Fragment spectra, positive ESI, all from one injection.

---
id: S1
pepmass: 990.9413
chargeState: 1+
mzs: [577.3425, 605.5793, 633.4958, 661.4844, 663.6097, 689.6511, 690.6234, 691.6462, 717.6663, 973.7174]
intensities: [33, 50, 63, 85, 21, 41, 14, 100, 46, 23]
Ion formula C63H124NO6+; adduct and structure open. It comes off at 29.6 min.
Annotated peaks: m/z 689.6511 C45H85O4+

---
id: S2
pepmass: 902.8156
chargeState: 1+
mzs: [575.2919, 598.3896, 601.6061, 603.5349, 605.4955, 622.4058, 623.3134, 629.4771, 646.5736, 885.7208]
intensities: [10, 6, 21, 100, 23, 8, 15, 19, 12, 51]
Ion formula C57H108NO6+; adduct and structure open. It comes off at 30.0 min.
Annotated peaks: m/z 603.5349 C39H71O4+; m/z 646.5736 C41H76NO4+

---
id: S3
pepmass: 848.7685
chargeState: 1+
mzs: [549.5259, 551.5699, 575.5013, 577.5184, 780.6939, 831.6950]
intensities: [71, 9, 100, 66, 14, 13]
Ion formula probably C53H102NO6+. It comes off at 31.8 min.
Annotated peaks: m/z 549.5259 C36H69O3+; m/z 575.5013 C37H67O4+; m/z 577.5184 C37H69O4+

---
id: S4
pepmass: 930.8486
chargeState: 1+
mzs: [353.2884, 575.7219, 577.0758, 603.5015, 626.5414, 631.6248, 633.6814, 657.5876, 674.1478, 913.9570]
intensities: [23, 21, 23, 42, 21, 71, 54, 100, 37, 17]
Ion formula C59H112NO6+; adduct and structure open. It comes off at 26.3 min.
Annotated peaks: m/z 603.5015 C38H67O5+; m/z 626.5414 C37H72NO6+

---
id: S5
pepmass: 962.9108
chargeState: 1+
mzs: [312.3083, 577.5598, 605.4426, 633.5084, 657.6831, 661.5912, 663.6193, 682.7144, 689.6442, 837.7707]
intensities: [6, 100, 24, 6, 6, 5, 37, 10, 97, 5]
Ion formula C61H120NO6+; adduct and structure open. Likely class: Glycerolipids. It comes off at 30.2 min.
Annotated peaks: m/z 577.5598 C38H73O3+; m/z 689.6442 C45H85O4+

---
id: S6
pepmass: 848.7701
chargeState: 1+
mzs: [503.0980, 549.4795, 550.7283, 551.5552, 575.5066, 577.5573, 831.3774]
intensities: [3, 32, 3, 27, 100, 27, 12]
Ion formula C53H102NO6+; adduct and structure open. It comes off at 29.5 min.
Annotated peaks: m/z 575.5066 C37H67O4+; m/z 577.5573 C38H73O3+

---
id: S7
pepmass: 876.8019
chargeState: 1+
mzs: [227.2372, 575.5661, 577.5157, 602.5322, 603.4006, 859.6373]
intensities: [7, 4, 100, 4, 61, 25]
Ion formula probably C55H106NO6+. It comes off at 6.3 min.
Annotated peaks: m/z 227.2372 C15H31O+; m/z 577.5157 C37H69O4+

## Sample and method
Organism: Mus musculus
Instrument: LTQ-FT Thermo Scientific
This injection: method: phospholipid positive mode LC-MS, FT-ICR; material: hepatocyte lipid droplets; treatment: fed normal chow diet; genotype: wild type
Project: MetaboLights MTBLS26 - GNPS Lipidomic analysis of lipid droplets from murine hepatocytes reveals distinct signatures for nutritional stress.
